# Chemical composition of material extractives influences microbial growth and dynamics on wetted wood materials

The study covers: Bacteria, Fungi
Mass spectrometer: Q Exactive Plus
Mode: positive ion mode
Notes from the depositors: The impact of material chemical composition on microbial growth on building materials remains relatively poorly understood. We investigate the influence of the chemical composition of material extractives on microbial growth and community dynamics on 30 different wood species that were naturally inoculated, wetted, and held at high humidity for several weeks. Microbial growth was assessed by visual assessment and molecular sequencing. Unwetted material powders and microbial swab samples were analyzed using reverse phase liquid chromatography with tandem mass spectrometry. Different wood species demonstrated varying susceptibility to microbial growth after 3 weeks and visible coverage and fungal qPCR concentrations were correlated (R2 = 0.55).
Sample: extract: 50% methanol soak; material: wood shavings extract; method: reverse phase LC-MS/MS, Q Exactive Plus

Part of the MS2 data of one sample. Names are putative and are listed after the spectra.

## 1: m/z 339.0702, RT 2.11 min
155.0336,1.000 C7H7O4+ (loss of C8H8O5)
247.0590,0.411 C13H11O5+ (loss of C2H4O4)
215.0338,0.368 C12H7O4+ (loss of C3H8O5)
275.0539,0.332 C14H11O6+ (loss of CH2O2 + H2O)
233.0444,0.300 C12H9O5+ (loss of C3H6O4)
231.0278,0.249 C12H7O5+ (loss of C3H8O4)
229.0492,0.164 C13H9O4+ (loss of C2H6O5)
205.0494,0.156 C11H9O4+ (loss of C4H6O5)
261.0392,0.146 C13H9O6+ (loss of C2H6O3)
139.0389,0.136 C7H7O3+
257.0449,0.133 C14H9O5+ (loss of CH6O4)
127.0388,0.077 C6H7O3+
111.0440,0.067 C6H7O2+
83.0490,0.061 C5H7O+
187.0392,0.058 C11H7O3+ (loss of C4H8O6)
109.0282,0.054 C6H5O2+
201.0550,0.051 C12H9O3+ (loss of C3H6O6)
243.0276,0.047 C13H7O5+ (loss of C2H8O4)
153.0180,0.046 C7H5O4+ (loss of C8H10O5)
175.0606,0.042 C7H11O5+ (loss of C8H4O4)
231.0665,0.039
217.0495,0.036
85.0281,0.033
232.7501,0.031
88.0245,0.030
## 2: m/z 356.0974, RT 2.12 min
155.0337,1.000 C7H7O4+
275.0546,0.405 C14H11O6+ (loss of CH7NO3)
247.0597,0.265 C13H11O5+ (loss of C2H7NO4)
233.0445,0.263 C12H9O5+ (loss of C3H9NO4)
231.0285,0.218 C12H7O5+ (loss of C3H11NO4)
161.0959,0.206 C11H13O+ (loss of C4H5NO8)
261.0391,0.202 C13H9O6+ (loss of C2H9NO3)
249.1847,0.172
215.0340,0.130 C12H7O4+ (loss of C3H11NO5)
139.0391,0.116 C7H7O3+
177.0909,0.098 C11H13O2+ (loss of C4H5NO7)
111.0437,0.088 C6H7O2+
303.0508,0.087
176.1193,0.075
257.0446,0.068 C14H9O5+ (loss of CH9NO4)
156.0374,0.061
229.0490,0.058 C13H9O4+ (loss of C2H9NO5)
205.0491,0.056 C11H9O4+ (loss of C4H9NO5)
219.0654,0.052 C12H11O4+ (loss of C3H7NO5)
127.0387,0.050 C6H7O3+
## 3: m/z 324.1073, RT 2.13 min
135.0439,1.000 C8H7O2+ (loss of C7H11NO5)
163.0388,0.984 C9H7O3+ (loss of C6H11NO4)
139.0388,0.819 C7H7O3+ (loss of C8H11NO4)
261.0754,0.434 C14H13O5+ (loss of CH5NO2)
123.0439,0.332 C7H7O2+
151.0389,0.263 C8H7O3+ (loss of C7H11NO4)
271.0597,0.227 C15H11O5+ (loss of 2 H2O + NH3)
179.0338,0.225 C9H7O4+ (loss of C6H11NO3)
127.0389,0.194 C6H7O3+ (loss of C9H11NO4)
133.0283,0.166 C8H5O2+ (loss of C7H13NO5)
111.0440,0.161 C6H7O2+
215.0697,0.138 C13H11O3+ (loss of C2H7NO4)
225.0542,0.128 C14H9O3+ (loss of CH9NO4)
155.0336,0.115 C7H7O4+ (loss of C8H11NO3)
243.0648,0.094 C14H11O4+ (loss of CH7NO3)
253.0492,0.088 C15H9O4+ (loss of H9NO3)
197.0602,0.070 C13H9O2+ (loss of C2H9NO5)
164.0430,0.042
107.0489,0.042 C7H7O+
137.0233,0.035
262.0793,0.033
93.0334,0.032
152.0461,0.031
289.0694,0.031
109.0284,0.031
## 4: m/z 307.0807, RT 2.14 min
127.0388,1.000 C6H7O3+ (loss of C9H8O4)
163.0389,0.605 C9H7O3+ (loss of C6H8O4)
135.0438,0.324 C8H7O2+ (loss of C7H8O5)
109.0282,0.154 C6H5O2+ (loss of C9H10O5)
155.0336,0.133 C7H7O4+ (loss of C8H8O3)
123.0440,0.124 C7H7O2+ (loss of C8H8O5)
225.0549,0.039
## 5: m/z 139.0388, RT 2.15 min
111.0439,1.000 C6H7O2+ (loss of CO)
93.0334,0.581 C6H5O+ (loss of CH2O2)
139.0388,0.568 precursor
65.0387,0.377 C5H5+ (loss of C2H2O3)
112.0392,0.107
122.0238,0.071
121.0284,0.053 C7H5O2+ (loss of H2O)
83.0487,0.046 C5H7O+ (loss of C2O2)
112.0472,0.040
## 6: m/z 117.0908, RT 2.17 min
59.0494,1.000 C3H7O+ (loss of C3H6O)
75.0261,0.201
89.0596,0.104 C4H9O2+ (loss of C2H4)
88.0756,0.093
117.0910,0.047 precursor
## 7: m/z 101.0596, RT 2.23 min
55.0545,1.000 C4H7+ (loss of CH2O2)
83.0491,0.754 C5H7O+ (loss of H2O)
101.0597,0.645 precursor
59.0492,0.398 C3H7O+ (loss of C2H2O)
74.0963,0.144
83.0853,0.133
74.0601,0.089
60.0445,0.084
56.9650,0.078
53.0389,0.063 C4H5+ (loss of CH4O2)
58.0652,0.056
59.0605,0.051
61.0073,0.051
## 8: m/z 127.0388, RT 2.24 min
109.0284,1.000 C6H5O2+ (loss of H2O)
127.0389,0.721 precursor
81.0334,0.502 C5H5O+ (loss of CH2O2)
109.1012,0.462
81.0698,0.427
67.0543,0.166
109.0649,0.142
99.0440,0.132 C5H7O2+ (loss of CO)
83.0854,0.125
79.0541,0.115
85.0647,0.093
69.0699,0.051
55.0544,0.045 C4H7+ (loss of C2O3)
85.0284,0.038
110.0317,0.035
90.9030,0.035
71.0491,0.031
## 9: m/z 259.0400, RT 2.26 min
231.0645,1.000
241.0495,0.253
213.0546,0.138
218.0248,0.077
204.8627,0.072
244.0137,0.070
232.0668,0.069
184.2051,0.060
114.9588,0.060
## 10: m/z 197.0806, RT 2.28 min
137.0596,1.000 C8H9O2+ (loss of C2H4O2)
109.0647,0.357 C7H9O+ (loss of C3H4O3)
165.0546,0.225 C9H9O3+ (loss of CH4O)
133.0283,0.193
151.0387,0.158 C8H7O3+ (loss of C2H6O)
91.0541,0.151 C7H7+ (loss of C3H6O4)
197.0808,0.088 precursor
179.0709,0.074 C10H11O3+ (loss of H2O)
81.0696,0.071 C6H9+ (loss of C4H4O4)
95.0853,0.038
105.0334,0.036
## 11: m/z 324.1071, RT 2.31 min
163.0387,1.000 C9H7O3+ (loss of C6H11NO4)
135.0438,0.950 C8H7O2+ (loss of C7H11NO5)
139.0388,0.751 C7H7O3+ (loss of C8H11NO4)
261.0753,0.405 C14H13O5+ (loss of CH5NO2)
123.0439,0.298 C7H7O2+
151.0388,0.258 C8H7O3+ (loss of C7H11NO4)
271.0596,0.248 C15H11O5+ (loss of 2 H2O + NH3)
179.0336,0.222 C9H7O4+ (loss of C6H11NO3)
127.0388,0.181 C6H7O3+ (loss of C9H11NO4)
133.0282,0.165 C8H5O2+ (loss of C7H13NO5)
111.0439,0.160 C6H7O2+
215.0698,0.122 C13H11O3+ (loss of C2H7NO4)
155.0337,0.120 C7H7O4+ (loss of C8H11NO3)
225.0543,0.114 C14H9O3+ (loss of CH9NO4)
243.0647,0.100 C14H11O4+ (loss of CH7NO3)
253.0492,0.092 C15H9O4+ (loss of H9NO3)
197.0594,0.053 C13H9O2+ (loss of C2H9NO5)
164.0425,0.048
107.0490,0.043 C7H7O+
137.0232,0.039
136.0478,0.033
93.0334,0.033
109.0283,0.031
## 12: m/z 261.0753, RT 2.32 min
135.0439,1.000 C8H7O2+ (loss of C6H6O3)
133.0282,0.741 C8H5O2+ (loss of C6H8O3)
215.0698,0.577 C13H11O3+ (loss of CH2O2)
197.0594,0.471 C13H9O2+ (loss of CH2O2 + H2O)
151.0388,0.419 C8H7O3+ (loss of C6H6O2)
107.0490,0.265 C7H7O+ (loss of C7H6O4)
225.0543,0.252 C14H9O3+ (loss of 2 H2O)
261.0751,0.206 precursor
136.0521,0.182 C8H8O2+•
169.0646,0.175 C12H9O+ (loss of C2H4O4)
243.0646,0.171 C14H11O4+ (loss of H2O)
152.0466,0.165 C8H8O3+•
123.0438,0.109 C7H7O2+ (loss of C7H6O3)
125.0232,0.079 C6H5O3+ (loss of C8H8O2)
139.0389,0.067 C7H7O3+ (loss of C7H6O2)
137.0597,0.044 C8H9O2+ (loss of C6H4O3)
## 13: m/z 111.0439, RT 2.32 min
111.0440,1.000 precursor
65.0387,0.354 C5H5+ (loss of CH2O2)
69.0698,0.190
93.0334,0.176 C6H5O+ (loss of H2O)
70.0124,0.159
56.9649,0.140
79.0177,0.121 C5H3O+ (loss of CH4O)
61.0073,0.070
93.0699,0.065
83.0489,0.065 C5H7O+ (loss of CO)
55.0544,0.054 C4H7+ (loss of C2O2)
78.9984,0.054
91.0539,0.052
88.0041,0.042
89.0018,0.038
93.0573,0.035
67.0542,0.034 C5H7+ (loss of CO2)
55.0181,0.033 C3H3O+ (loss of C3H4O)
79.9969,0.032
55.0569,0.026
## 14: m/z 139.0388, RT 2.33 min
111.0439,1.000 C6H7O2+ (loss of CO)
93.0334,0.658 C6H5O+ (loss of CH2O2)
65.0387,0.480 C5H5+ (loss of C2H2O3)
139.0388,0.479 precursor
112.0392,0.053
112.0474,0.052
## 15: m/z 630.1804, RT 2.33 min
163.0387,1.000 C9H7O3+
261.0753,0.909 C14H13O5+
139.0387,0.819 C7H7O3+
135.0438,0.519 C8H7O2+
271.0596,0.413 C15H11O5+
289.0700,0.330 C15H13O6+
179.0336,0.246 C9H7O4+
151.0388,0.168 C8H7O3+
127.0388,0.150 C6H7O3+
155.0336,0.147 C7H7O4+
123.0439,0.130 C7H7O2+
111.0439,0.083 C6H7O2+
262.0786,0.064
133.0281,0.054 C8H5O2+
215.0699,0.053 C13H11O3+
243.0648,0.051 C14H11O4+
225.0544,0.050 C14H9O3+
164.0432,0.042
253.0492,0.037
## 16: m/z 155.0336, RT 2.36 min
109.0283,1.000 C6H5O2+ (loss of CH2O2)
155.0337,0.928 precursor
127.0388,0.738 C6H7O3+ (loss of CO)
113.9636,0.186
81.0335,0.147 C5H5O+ (loss of C2H2O3)
109.1011,0.091
141.0178,0.083 C6H5O4+ (loss of CH2)
72.9371,0.073
137.0233,0.072 C7H5O3+ (loss of H2O)
128.0422,0.050
95.0853,0.047
110.0317,0.040
67.0540,0.040
81.0696,0.038
53.0387,0.037
## 17: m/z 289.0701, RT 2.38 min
135.0438,1.000 C8H7O2+ (loss of C7H6O4)
139.0388,0.551 C7H7O3+ (loss of C8H6O3)
163.0387,0.521 C9H7O3+ (loss of C6H6O3)
123.0439,0.369 C7H7O2+ (loss of C8H6O4)
133.0282,0.280 C8H5O2+ (loss of C7H8O4)
151.0388,0.244 C8H7O3+ (loss of C7H6O3)
111.0439,0.194 C6H7O2+ (loss of C9H6O4)
179.0336,0.189 C9H7O4+ (loss of C6H6O2)
215.0698,0.158 C13H11O3+ (loss of C2H2O3)
197.0595,0.141 C13H9O2+ (loss of C2H4O4)
225.0541,0.138 C14H9O3+ (loss of CH2O2 + H2O)
261.0753,0.127 C14H13O5+ (loss of CO)
271.0594,0.113 C15H11O5+ (loss of H2O)
243.0647,0.083 C14H11O4+ (loss of CH2O2)
107.0491,0.082 C7H7O+ (loss of C8H6O5)
253.0492,0.078 C15H9O4+ (loss of 2 H2O)
93.0333,0.064 C6H5O+ (loss of C9H8O5)
137.0231,0.060 C7H5O3+ (loss of C8H8O3)
152.0467,0.039
136.0523,0.037
140.0422,0.032
169.0644,0.031
65.0387,0.031
## 18: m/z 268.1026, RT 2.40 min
113.0231,1.000 C5H5O3+ (loss of C4H13NO5)
226.9631,0.192
85.0282,0.184 C4H5O2+ (loss of C5H13NO6)
195.1010,0.174
169.0136,0.099 C7H5O5+ (loss of C2H13NO3)
173.0448,0.096 C7H9O5+ (loss of C2H9NO3)
145.0499,0.095 C6H9O4+ (loss of C3H9NO4)
141.0180,0.094 C6H5O4+ (loss of C3H13NO4)
201.0390,0.094 C8H9O6+ (loss of CH9NO2)
177.0914,0.055
171.0650,0.037
## 19: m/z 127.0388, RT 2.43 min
127.0388,1.000 precursor
109.0283,0.955 C6H5O2+ (loss of H2O)
81.0698,0.440
81.0334,0.391 C5H5O+ (loss of CH2O2)
109.1011,0.315
109.0647,0.167
67.0542,0.140
83.0853,0.107
79.0541,0.106
85.0284,0.104 C4H5O2+ (loss of C2H2O)
85.0647,0.049
69.0697,0.043
67.9349,0.043
90.9032,0.042
53.0387,0.039 C4H5+ (loss of C2H2O3)
83.0487,0.034
71.0492,0.032
84.9593,0.031
## 20: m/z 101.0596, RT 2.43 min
55.0545,1.000 C4H7+ (loss of CH2O2)
83.0490,0.883 C5H7O+ (loss of H2O)
83.0854,0.483
101.0596,0.434 precursor
59.0494,0.402 C3H7O+ (loss of C2H2O)
56.9649,0.240
74.0963,0.108
58.0653,0.099
60.0445,0.092
93.0570,0.088
70.0125,0.086
74.0599,0.077
61.0073,0.059
82.0732,0.056
## 21: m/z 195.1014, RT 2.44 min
163.0751,1.000 C10H11O2+ (loss of CH4O)
81.0333,0.437 C5H5O+ (loss of C6H10O2)
89.0595,0.363
135.0441,0.328 C8H7O2+ (loss of C3H8O)
177.0914,0.303 C11H13O2+ (loss of H2O)
177.1638,0.238
121.0646,0.112 C8H9O+ (loss of C3H6O2)
163.0391,0.108
135.9264,0.089
113.9405,0.086
119.0851,0.081 C9H11+ (loss of C2H4O3)
107.0492,0.079 C7H7O+ (loss of C4H8O2)
109.0282,0.078 C6H5O2+ (loss of C5H10O)
109.9588,0.063
177.0549,0.062
113.9634,0.057
133.0861,0.052
83.9296,0.049
163.0261,0.046
155.1972,0.046
59.8863,0.041
107.0848,0.040 C8H11+ (loss of C3H4O3)
114.9194,0.040
## 22: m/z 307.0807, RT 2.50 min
127.0388,1.000 C6H7O3+ (loss of C9H8O4)
163.0388,0.586 C9H7O3+ (loss of C6H8O4)
135.0438,0.310 C8H7O2+ (loss of C7H8O5)
109.0282,0.219 C6H5O2+ (loss of C9H10O5)
155.0336,0.163 C7H7O4+ (loss of C8H8O3)
123.0440,0.089 C7H7O2+ (loss of C8H8O5)
271.0609,0.041

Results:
1 (339.0702): Ion C15H15O9+, likely [M+H]+ of C15H14O9; structure open.
2 (356.0974): Composition C15H18NO9+; not identified further.
3 (324.1073): Composition C15H18NO7+; not identified further. Estimated probability 1.00.
4 (307.0807): Composition C15H15O7+; not identified further.
5 (139.0388): Composition C7H7O3+; not identified further. Estimated probability 1.00.
6 (117.0908): Composition C6H13O2+; not identified further. Estimated probability 0.99.
7 (101.0596): Composition C5H9O2+; not identified further. May be an in-source fragment. Estimated probability 1.00.
8 (127.0388): Composition C6H7O3+; not identified further.
9 (259.0400): No confident match or formula.
10 (197.0806): Level 3: related to the [M+H]+ ion of 1-(2,4-dihydroxy-5-methylphenyl)-2-(4-methylphenoxy)ethanone, Cc1ccc(OCC(=O)c2cc(C)c(O)cc2O)cc1, with -C6H4 (-76.0313 Da). That gives C10H12O4 ([M+H]+). The formula is firmer than the structure.
11 (324.1071): Ion C15H18NO7+, likely [M+NH4]+ of C15H14O7; structure open. Estimated probability 0.99.
12 (261.0753): Composition C14H13O5+; not identified further.
13 (111.0439): Composition C6H7O2+; not identified further. May be an in-source fragment. Estimated probability 0.94.
14 (139.0388): Composition C7H7O3+; not identified further. Estimated probability 1.00.
15 (630.1804): Ion C30H32NO14+, likely [M+NH4]+ of C30H28O14; structure open.
16 (155.0336): Composition C7H7O4+; not identified further. Estimated probability 1.00.
17 (289.0701): Composition C15H13O6+; not identified further. Estimated probability 1.00.
18 (268.1026): Ion C9H18NO8+, likely [M+NH4]+ of C9H14O8; structure open.
19 (127.0388): Composition C6H7O3+; not identified further.
20 (101.0596): Ion C5H9O2+, likely [M+H]+ of C5H8O2; structure open. Estimated probability 0.95.
Chance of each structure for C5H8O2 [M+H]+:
Acetylacetone, CC(=O)CC(C)=O: 0.25
4-Oxopentanal, CC(=O)CCC=O: 0.11
Glutaraldehyde, O=CCCCC=O: 0.07
5-valerolactone, O=C1CCCCO1: 0.06
other: 0.51
21 (195.1014): Composition C11H15O3+; not identified further. Estimated probability 1.00.
22 (307.0807): Composition C15H15O7+; not identified further. Estimated probability 1.00.
